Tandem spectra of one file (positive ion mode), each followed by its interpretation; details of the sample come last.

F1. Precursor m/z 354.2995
[57.070:0.09] C4H9+
[69.070:0.15] C5H9+
[81.070:0.13] C6H9+
[83.086:0.13] C6H11+
[86.096:0.49] C5H12N+
[90.055:1.00] C3H8NO2+
[95.085:0.15] C7H11+
[97.101:0.14] C7H13+
[109.101:0.11] C8H13+
[111.117:0.08] C8H15+
[121.101:0.11] C9H13+
[132.102:0.37] C6H14NO2+
[135.117:0.09] C10H15+
[338.341:0.19]
ID: Ion C21H40NO3+, likely [M+H]+ of C21H39NO3; structure open. Likely class: Carboxylic acids and derivatives. Estimated probability 0.81. Retention 341 s.

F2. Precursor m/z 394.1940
[70.065:0.25] C4H8N+
[72.081:1.00] C4H10N+
[84.044:0.11] C4H6NO+
[84.081:0.08] C5H10N+
[86.096:0.86] C5H12N+
[102.055:0.18] C4H8NO2+
[120.081:0.39] C8H10N+
[136.076:0.55] C8H10NO+
[166.086:0.18] C9H12NO2+
[201.124:0.57] C9H17N2O3+
[229.118:0.39] C10H17N2O4+
[231.113:0.08]
[249.160:0.26]
[277.117:0.14]
ID: [M+H]+ of C19H27N3O6. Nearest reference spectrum Glu-Val-Phe, CC(C)C(NC(=O)C(N)CCC(=O)O)C(=O)NC(Cc1ccccc1)C(=O)O; the fit is partial, so an isomer is as likely. (Organic Polymers > Polypeptides). Retention 134 s.

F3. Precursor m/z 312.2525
[55.055:0.61] C4H7+
[57.070:0.42] C4H9+
[67.055:0.28] C5H7+
[69.070:0.56] C5H9+
[71.086:0.30] C5H11+
[81.070:0.44] C6H9+
[83.086:1.00] C6H11+
[91.054:0.82] C7H7+
[95.085:0.52] C7H11+
[97.101:0.31] C7H13+
[109.101:0.29] C8H13+
[111.080:0.33] C7H11O+
[149.023:0.29]
[294.242:0.95] C18H32NO2+
ID: The ion is C18H34NO3+. Estimated probability 0.97. Retention 322 s.

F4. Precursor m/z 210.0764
[70.065:0.04]
[81.034:0.04] C5H5O+
[83.085:0.03]
[86.096:0.05]
[95.085:0.03]
[120.081:0.06] C8H10N+
[124.076:0.18] C7H10NO+
[133.101:0.03]
[150.055:0.06] C8H8NO2+
[164.070:1.00] C9H10NO2+
[164.107:0.10]
[165.076:0.12]
[192.105:0.07]
[210.079:0.04]
ID: Ion C10H12NO4+, likely [M+H]+ of C10H11NO4; structure open. Estimated probability 0.83. Retention 140 s.

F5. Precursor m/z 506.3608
[60.081:0.06] C3H10N+
[81.070:0.02]
[86.096:0.31] C5H12N+
[89.060:0.02]
[95.085:0.03]
[104.107:1.00] C5H14NO+
[105.110:0.04]
[109.101:0.02]
[125.000:0.19] C2H6O4P+
[126.022:0.02]
[181.026:0.10] C5H10O5P+
[184.073:0.28] C5H15NO4P+
[240.099:0.07] C8H19NO5P+
[506.361:0.23] C26H53NO6P+ (precursor)
ID: Ion C26H53NO6P+, likely [M+H]+ of C26H52NO6P; structure open. Likely class: Glycerophospholipids. Estimated probability 0.92. Retention 321 s.

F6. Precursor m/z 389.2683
[81.070:0.27] C6H9+
[95.085:1.00] C7H11+
[97.065:0.25]
[145.101:0.24] C11H13+
[147.117:0.28] C11H15+
[149.023:0.55]
[157.101:0.35] C12H13+
[159.117:0.47] C12H15+
[335.236:0.30] C24H31O+
[353.247:0.72] C24H33O2+
[355.263:0.74]
[371.258:0.47] C24H35O3+
[373.273:0.26]
[389.268:0.51] C24H37O4+ (precursor)
ID: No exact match. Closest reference: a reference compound, CC(CCC(=O)O)C1CCC2C3CC(=O)C4CC(O)CCC4(C)C3CCC12C ([M+H]+ 391.2843), shifted by -2.0157 (-H2). That gives C24H36O4 ([M+H]+). The scaffold is a hypothesis. Retention 275 s.

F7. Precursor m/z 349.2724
[57.070:0.08]
[69.070:0.08] C5H9+
[71.086:0.10] C5H11+
[81.070:0.14] C6H9+
[95.085:0.12] C7H11+
[97.101:0.07] C7H13+
[107.085:0.08] C8H11+
[109.101:0.07] C8H13+
[119.086:0.07] C9H11+
[121.101:0.07] C9H13+
[123.080:0.23]
[179.143:0.39] C12H19O+
[293.211:0.16]
[349.273:1.00] C22H37O3+ (precursor)
ID: Level 3: related to FA 18:3;O, with +C4H6 (+54.0470 Da). That gives C22H36O3 ([M+H]+). The formula is firmer than the structure. Retention 330 s.

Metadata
Organism: Mus musculus
Acquired on: Q-Exactive
Preparation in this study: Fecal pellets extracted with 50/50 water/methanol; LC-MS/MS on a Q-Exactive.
This injection: cage: 4; medium: high-fat diet; time: collection 3; setting: On counter; genotype: LDLR knockout; material: feces; latitude and longitude as deposited: 32.84 N, 117.26 W; dose: 8 weeks; extract: 50/50 water/methanol; treatment: room air control
Title: Mouse Fecal Metabolites
